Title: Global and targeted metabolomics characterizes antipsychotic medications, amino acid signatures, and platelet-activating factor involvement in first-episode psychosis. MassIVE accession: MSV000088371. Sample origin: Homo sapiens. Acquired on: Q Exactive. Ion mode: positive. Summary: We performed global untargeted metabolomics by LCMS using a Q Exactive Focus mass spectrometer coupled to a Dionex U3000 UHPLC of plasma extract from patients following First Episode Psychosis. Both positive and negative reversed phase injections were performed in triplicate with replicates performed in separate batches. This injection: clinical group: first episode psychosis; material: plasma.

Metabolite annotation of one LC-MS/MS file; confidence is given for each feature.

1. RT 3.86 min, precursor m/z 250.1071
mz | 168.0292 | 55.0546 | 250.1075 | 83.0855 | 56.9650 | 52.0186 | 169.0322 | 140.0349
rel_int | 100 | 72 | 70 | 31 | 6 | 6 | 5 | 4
Ion formula probably C13H16NO4+.
Assigned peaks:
- 52.0186: C3H2N+
- 55.0546: C4H7+
- 83.0855: C6H11+
- 140.0349: C6H6NO3+
- 168.0292: C7H6NO4+
- 250.1075: C13H16NO4+ (precursor)

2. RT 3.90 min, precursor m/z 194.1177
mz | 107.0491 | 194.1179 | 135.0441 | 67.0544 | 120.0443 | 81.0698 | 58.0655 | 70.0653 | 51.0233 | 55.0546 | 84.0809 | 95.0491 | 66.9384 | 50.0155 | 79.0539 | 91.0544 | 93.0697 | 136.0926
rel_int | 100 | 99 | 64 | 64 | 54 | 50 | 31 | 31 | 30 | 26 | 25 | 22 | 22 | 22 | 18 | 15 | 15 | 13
The ion is C11H16NO2+.
Candidates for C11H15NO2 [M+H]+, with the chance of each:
- 3,4-Methylenedioxy-N-methylamphetamine (MDMA), CNC(C)Cc1ccc2c(c1)OCO2 0.24
- none of these 0.76
Assigned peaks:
- 50.0155: C4H2+•
- 51.0233: C4H3+
- 55.0546: C4H7+
- 58.0655: C3H8N+
- 67.0544: C5H7+
- 70.0653: C4H8N+
- 79.0539: C6H7+
- 81.0698: C6H9+
- 84.0809: C5H10N+
- 91.0544: C7H7+
- 93.0697: C7H9+
- 95.0491: C6H7O+
- 107.0491: C7H7O+
- 120.0443: C7H6NO+
- 135.0441: C8H7O2+
- 194.1179: C11H16NO2+ (precursor)

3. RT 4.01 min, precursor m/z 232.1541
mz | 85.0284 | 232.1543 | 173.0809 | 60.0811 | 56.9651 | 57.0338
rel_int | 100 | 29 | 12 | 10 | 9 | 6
[M]+ of CAR 4:0, C11H22NO4; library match, given at the level the spectrum supports. (acylcarnitine).
Assigned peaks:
- 57.0338: C3H5O+
- 60.0811: C3H10N+
- 85.0284: C4H5O2+
- 173.0809: C8H13O4+
- 232.1543: C11H22NO4+ (precursor)

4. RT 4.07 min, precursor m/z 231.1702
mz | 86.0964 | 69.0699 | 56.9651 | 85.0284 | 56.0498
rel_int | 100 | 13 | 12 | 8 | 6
Likely formula C11H22N2O3 ([M+H]+, ion C11H23N2O3+). Likely class: Carboxylic acids and derivatives.
Assigned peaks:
- 56.0498: C3H6N+
- 69.0699: C5H9+
- 85.0284: C4H5O2+
- 86.0964: C5H12N+

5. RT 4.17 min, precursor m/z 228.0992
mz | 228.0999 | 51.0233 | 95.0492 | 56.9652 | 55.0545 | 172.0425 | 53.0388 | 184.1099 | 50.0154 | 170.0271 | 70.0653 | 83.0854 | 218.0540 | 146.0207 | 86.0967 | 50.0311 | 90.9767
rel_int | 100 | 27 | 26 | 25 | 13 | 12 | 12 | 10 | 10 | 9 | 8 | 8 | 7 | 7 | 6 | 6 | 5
The ion is C12H15NNaO2+. This ion alone may not settle the call.
Assigned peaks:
- 50.0154: C4H2+•
- 51.0233: C4H3+
- 53.0388: C4H5+
- 55.0545: C4H7+
- 70.0653: C4H8N+
- 83.0854: C6H11+
- 86.0967: C5H12N+
- 95.0492: C6H7O+
- 146.0207: C6H5NNaO2+
- 184.1099: C11H15NNa+
- 228.0999: C12H15NNaO2+ (precursor)

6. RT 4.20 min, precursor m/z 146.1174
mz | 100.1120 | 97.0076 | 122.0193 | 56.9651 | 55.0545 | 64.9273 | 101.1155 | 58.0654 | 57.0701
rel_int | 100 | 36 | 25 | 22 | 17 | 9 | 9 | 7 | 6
The ion is C7H16NO2+. Likely class: Carboxylic acids and derivatives.
Assigned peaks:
- 55.0545: C4H7+
- 57.0701: C4H9+
- 58.0654: C3H8N+
- 100.1120: C6H14N+

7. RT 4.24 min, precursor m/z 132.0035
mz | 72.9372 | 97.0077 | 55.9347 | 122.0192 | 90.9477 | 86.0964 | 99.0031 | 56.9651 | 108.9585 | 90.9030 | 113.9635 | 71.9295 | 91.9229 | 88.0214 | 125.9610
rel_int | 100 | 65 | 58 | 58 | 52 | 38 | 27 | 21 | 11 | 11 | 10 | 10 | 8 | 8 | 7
Not annotated.

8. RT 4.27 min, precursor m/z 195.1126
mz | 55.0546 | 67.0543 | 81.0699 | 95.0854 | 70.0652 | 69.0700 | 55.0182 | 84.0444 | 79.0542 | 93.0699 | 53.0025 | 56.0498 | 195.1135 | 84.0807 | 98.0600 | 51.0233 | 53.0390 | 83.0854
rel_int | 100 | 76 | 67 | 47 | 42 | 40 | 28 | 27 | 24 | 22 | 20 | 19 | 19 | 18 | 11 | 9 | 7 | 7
The ion is C10H15N2O2+.
Candidates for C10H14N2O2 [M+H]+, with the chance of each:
- 1,8-diisocyanatooct-1-ene, O=C=NC=CCCCCCCN=C=O 0.07
- 1,3-bis(isocyanatomethyl)cyclohexane, O=C=NCC1CCCC(CN=C=O)C1 0.05
- none of these 0.88
Assigned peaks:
- 51.0233: C4H3+
- 53.0025: C3HO+
- 53.0390: C4H5+
- 55.0182: C3H3O+
- 55.0546: C4H7+
- 56.0498: C3H6N+
- 67.0543: C5H7+
- 69.0700: C5H9+
- 70.0652: C4H8N+
- 79.0542: C6H7+
- 81.0699: C6H9+
- 83.0854: C6H11+
- 84.0444: C4H6NO+
- 84.0807: C5H10N+
- 93.0699: C7H9+
- 95.0854: C7H11+
- 98.0600: C5H8NO+
- 195.1135: C10H15N2O2+ (precursor)

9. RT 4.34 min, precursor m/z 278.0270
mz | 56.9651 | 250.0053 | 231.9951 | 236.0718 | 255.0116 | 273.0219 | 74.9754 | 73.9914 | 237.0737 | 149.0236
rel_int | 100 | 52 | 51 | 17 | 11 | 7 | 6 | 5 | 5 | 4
Not annotated.

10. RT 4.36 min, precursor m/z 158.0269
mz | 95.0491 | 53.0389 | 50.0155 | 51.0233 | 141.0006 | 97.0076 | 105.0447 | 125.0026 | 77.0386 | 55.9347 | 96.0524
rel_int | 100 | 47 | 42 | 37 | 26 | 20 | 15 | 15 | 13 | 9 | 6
[M+H]+ of C6H7NO2S. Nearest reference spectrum Benzenesulfonamide, NS(=O)(=O)c1ccccc1; the fit is partial, so an isomer is as likely.
Assigned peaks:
- 50.0155: C4H2+•
- 51.0233: C4H3+
- 53.0389: C4H5+
- 77.0386: C6H5+
- 95.0491: C6H7O+

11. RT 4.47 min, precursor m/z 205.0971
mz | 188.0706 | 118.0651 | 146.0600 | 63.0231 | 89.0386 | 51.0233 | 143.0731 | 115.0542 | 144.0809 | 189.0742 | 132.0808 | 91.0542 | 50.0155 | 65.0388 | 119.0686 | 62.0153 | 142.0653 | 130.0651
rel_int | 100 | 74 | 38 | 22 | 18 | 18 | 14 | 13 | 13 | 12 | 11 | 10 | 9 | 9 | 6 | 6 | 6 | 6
Level 3: C11H12N2O2 | [M+H]+ | Tryptophan or isomer | OC(=O)C(N)Cc1c[nH]c2ccccc12.
Assigned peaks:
- 91.0542: C7H7+
- 115.0542: C9H7+
- 118.0651: C8H8N+
- 130.0651: C9H8N+
- 132.0808: C9H10N+
- 142.0653: C10H8N+
- 143.0731: C10H9N+•
- 144.0809: C10H10N+
- 146.0600: C9H8NO+
- 188.0706: C11H10NO2+

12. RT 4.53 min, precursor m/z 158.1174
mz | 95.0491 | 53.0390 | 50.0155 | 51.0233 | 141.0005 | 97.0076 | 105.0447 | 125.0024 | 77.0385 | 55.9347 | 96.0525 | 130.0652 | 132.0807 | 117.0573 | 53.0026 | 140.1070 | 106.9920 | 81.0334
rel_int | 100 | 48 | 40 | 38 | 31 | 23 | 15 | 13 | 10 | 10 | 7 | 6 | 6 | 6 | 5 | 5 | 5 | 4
The ion is C8H16NO2+.
Assigned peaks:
- 50.0155: C4H2+•
- 51.0233: C4H3+
- 53.0026: C3HO+
- 53.0390: C4H5+
- 77.0385: C6H5+
- 81.0334: C5H5O+
- 95.0491: C6H7O+
- 140.1070: C8H14NO+

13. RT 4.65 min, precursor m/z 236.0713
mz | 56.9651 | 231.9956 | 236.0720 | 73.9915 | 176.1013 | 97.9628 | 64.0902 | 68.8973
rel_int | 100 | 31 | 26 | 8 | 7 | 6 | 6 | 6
Not annotated.

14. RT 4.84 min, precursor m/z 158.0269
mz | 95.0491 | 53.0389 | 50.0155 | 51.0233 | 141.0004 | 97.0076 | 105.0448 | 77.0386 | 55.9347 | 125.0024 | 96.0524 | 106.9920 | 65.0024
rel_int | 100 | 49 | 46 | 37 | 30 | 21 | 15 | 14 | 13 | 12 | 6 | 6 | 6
C6H7NO2S, [M+H]+: Benzenesulfonamide or an isomer (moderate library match). NS(=O)(=O)c1ccccc1.
Assigned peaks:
- 50.0155: C4H2+•
- 51.0233: C4H3+
- 53.0389: C4H5+
- 65.0024: C4HO+
- 77.0386: C6H5+
- 95.0491: C6H7O+

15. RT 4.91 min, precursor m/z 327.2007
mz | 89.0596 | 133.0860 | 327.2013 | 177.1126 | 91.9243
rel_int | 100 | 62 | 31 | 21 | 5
heptaethylene glycol, OCCOCCOCCOCCOCCOCCOCCO; C14H30O8, [M+H]+. No standard was run. Likely class: Organooxygen compounds.
Candidates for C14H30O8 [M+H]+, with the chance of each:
- heptaethylene glycol, OCCOCCOCCOCCOCCOCCOCCO 0.97
- none of these 0.03
Assigned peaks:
- 89.0596: C4H9O2+
- 133.0860: C6H13O3+
- 177.1126: C8H17O4+
- 327.2013: C14H31O8+ (precursor)

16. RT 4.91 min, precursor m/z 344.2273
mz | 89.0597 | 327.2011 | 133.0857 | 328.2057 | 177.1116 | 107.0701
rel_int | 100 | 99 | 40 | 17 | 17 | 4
heptaethylene glycol, OCCOCCOCCOCCOCCOCCOCCO; C14H30O8, [M+NH4]+. No standard was run. Likely class: Organooxygen compounds.
Candidates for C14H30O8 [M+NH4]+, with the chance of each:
- heptaethylene glycol, OCCOCCOCCOCCOCCOCCOCCO 0.94
- none of these 0.06
Assigned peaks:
- 89.0597: C4H9O2+
- 107.0701: C4H11O3+
- 133.0857: C6H13O3+
- 177.1116: C8H17O4+
- 327.2011: C14H31O8+

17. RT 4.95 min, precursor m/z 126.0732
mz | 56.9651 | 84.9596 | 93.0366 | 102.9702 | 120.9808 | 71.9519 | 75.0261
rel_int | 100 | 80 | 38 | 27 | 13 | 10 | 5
Not annotated.

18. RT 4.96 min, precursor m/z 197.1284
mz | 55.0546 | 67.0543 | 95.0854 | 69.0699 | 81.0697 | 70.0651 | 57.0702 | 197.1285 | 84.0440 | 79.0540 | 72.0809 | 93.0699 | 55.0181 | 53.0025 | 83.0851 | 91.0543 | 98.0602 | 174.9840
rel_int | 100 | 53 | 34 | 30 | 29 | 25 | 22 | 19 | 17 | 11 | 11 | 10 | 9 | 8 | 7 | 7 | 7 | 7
The ion is C10H17N2O2+.
Assigned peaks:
- 53.0025: C3HO+
- 55.0181: C3H3O+
- 55.0546: C4H7+
- 57.0702: C4H9+
- 67.0543: C5H7+
- 69.0699: C5H9+
- 70.0651: C4H8N+
- 72.0809: C4H10N+
- 79.0540: C6H7+
- 81.0697: C6H9+
- 83.0851: C6H11+
- 84.0440: C4H6NO+
- 91.0543: C7H7+
- 93.0699: C7H9+
- 95.0854: C7H11+
- 98.0602: C5H8NO+
- 197.1285: C10H17N2O2+ (precursor)

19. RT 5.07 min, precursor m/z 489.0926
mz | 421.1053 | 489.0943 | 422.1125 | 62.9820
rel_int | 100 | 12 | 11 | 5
No confident match or formula.

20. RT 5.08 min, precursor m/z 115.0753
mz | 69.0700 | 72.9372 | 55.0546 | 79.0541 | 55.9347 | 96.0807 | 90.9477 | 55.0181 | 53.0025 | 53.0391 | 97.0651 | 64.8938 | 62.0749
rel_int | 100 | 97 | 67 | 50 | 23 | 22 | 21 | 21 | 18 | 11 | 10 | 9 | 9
Likely formula C6H10O2 ([M+H]+, ion C6H11O2+).
Candidates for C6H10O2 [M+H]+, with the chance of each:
- Caprolactone, O=C1CCCCCO1 0.11
- 5-hexenoic acid, C=CCCCC(=O)O 0.06
- 5-Hexanolide, CC1CCCC(=O)O1 0.05
- Gamma-Caprolactone, CCC1CCC(=O)O1 0.03
- Hexane-2,5-dione, CC(=O)CCC(C)=O 0.03
- none of these 0.72
Assigned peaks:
- 53.0025: C3HO+
- 53.0391: C4H5+
- 55.0181: C3H3O+
- 55.0546: C4H7+
- 69.0700: C5H9+
- 79.0541: C6H7+
- 97.0651: C6H9O+

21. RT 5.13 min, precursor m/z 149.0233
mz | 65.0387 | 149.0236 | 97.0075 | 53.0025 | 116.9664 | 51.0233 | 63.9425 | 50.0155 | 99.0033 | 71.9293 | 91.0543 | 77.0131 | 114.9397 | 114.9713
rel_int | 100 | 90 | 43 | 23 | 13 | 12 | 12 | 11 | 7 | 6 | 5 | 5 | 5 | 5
The ion is C8H5O3+.
Assigned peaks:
- 50.0155: C4H2+•
- 51.0233: C4H3+
- 53.0025: C3HO+
- 65.0387: C5H5+
- 149.0236: C8H5O3+ (precursor)

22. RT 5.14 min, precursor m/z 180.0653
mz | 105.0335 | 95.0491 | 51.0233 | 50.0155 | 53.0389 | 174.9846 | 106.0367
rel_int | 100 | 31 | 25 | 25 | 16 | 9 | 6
The ion is C9H10NO3+.
Assigned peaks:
- 50.0155: C4H2+•
- 51.0233: C4H3+
- 53.0389: C4H5+
- 95.0491: C6H7O+
- 105.0335: C7H5O+

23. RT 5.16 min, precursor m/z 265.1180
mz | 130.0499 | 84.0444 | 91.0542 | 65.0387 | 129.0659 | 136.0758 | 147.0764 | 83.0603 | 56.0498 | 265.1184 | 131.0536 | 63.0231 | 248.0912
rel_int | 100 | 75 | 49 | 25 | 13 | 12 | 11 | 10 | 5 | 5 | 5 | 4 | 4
[M+H]+, C13H16N2O4, NC(=O)CCC(NC(=O)Cc1ccccc1)C(=O)O, Phenylacetylglutamine [level 2] Regioisomers cannot be ruled out by MS2. (Organic acids and derivatives / Carboxylic acids and derivatives).
Assigned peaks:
- 56.0498: C3H6N+
- 83.0603: C4H7N2+
- 84.0444: C4H6NO+
- 91.0542: C7H7+ benzyl/tropylium
- 129.0659: C5H9N2O2+
- 130.0499: C5H8NO3+
- 136.0758: C8H10NO+
- 147.0764: C5H11N2O3+
- 248.0912: C13H14NO4+
- 265.1184: C13H17N2O4+ (precursor)

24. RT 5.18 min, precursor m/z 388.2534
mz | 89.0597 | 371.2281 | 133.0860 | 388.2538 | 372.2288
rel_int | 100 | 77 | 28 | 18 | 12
Octaethylene glycol, OCCOCCOCCOCCOCCOCCOCCOCCO; C16H34O9, [M+NH4]+. No standard was run.
Candidates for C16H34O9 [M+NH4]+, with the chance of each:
- Octaethylene glycol, OCCOCCOCCOCCOCCOCCOCCOCCO 0.90
- none of these 0.10
Assigned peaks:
- 89.0597: C4H9O2+
- 133.0860: C6H13O3+
- 371.2281: C16H35O9+
- 388.2538: C16H38NO9+ (precursor)

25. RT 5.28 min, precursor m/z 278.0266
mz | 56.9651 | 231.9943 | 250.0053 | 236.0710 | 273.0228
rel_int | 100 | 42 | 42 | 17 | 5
No confident match or formula.

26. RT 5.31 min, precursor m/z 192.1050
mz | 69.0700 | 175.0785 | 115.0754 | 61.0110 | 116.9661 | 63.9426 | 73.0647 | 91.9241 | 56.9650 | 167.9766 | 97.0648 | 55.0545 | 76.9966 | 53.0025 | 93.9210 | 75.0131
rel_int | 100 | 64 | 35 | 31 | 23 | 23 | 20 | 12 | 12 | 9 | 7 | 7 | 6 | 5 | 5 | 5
The ion is C8H18NO2S+.
Assigned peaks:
- 53.0025: C3HO+
- 55.0545: C4H7+
- 61.0110: C2H5S+
- 69.0700: C5H9+
- 73.0647: C4H9O+
- 97.0648: C6H9O+
- 115.0754: C6H11O2+
- 175.0785: C8H15O2S+

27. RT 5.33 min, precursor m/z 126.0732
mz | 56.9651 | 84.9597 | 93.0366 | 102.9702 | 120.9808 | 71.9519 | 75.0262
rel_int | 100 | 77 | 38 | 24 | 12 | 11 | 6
No annotation.

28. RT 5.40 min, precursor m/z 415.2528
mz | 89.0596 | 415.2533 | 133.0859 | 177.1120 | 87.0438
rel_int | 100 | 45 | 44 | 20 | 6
Nonaethylene glycol, OCCOCCOCCOCCOCCOCCOCCOCCOCCO; C18H38O10, [M+H]+. No standard was run. Likely class: Organooxygen compounds.
Candidates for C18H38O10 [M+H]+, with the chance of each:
- Nonaethylene glycol, OCCOCCOCCOCCOCCOCCOCCOCCOCCO 0.91
- none of these 0.09
Assigned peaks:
- 87.0438: C4H7O2+
- 89.0596: C4H9O2+
- 133.0859: C6H13O3+
- 177.1120: C8H17O4+
- 415.2533: C18H39O10+ (precursor)

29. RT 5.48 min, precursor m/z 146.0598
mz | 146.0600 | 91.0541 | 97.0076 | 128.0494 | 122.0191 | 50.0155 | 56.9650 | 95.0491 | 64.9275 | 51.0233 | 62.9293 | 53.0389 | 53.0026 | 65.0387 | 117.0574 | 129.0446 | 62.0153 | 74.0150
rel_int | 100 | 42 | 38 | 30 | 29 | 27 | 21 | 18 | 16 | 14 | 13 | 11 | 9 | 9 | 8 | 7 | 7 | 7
The ion is C9H8NO+.
Assigned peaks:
- 50.0155: C4H2+•
- 51.0233: C4H3+
- 53.0026: C3HO+
- 53.0389: C4H5+
- 65.0387: C5H5+
- 91.0541: C7H7+
- 117.0574: C8H7N+•
- 128.0494: C9H6N+
- 146.0600: C9H8NO+ (precursor)
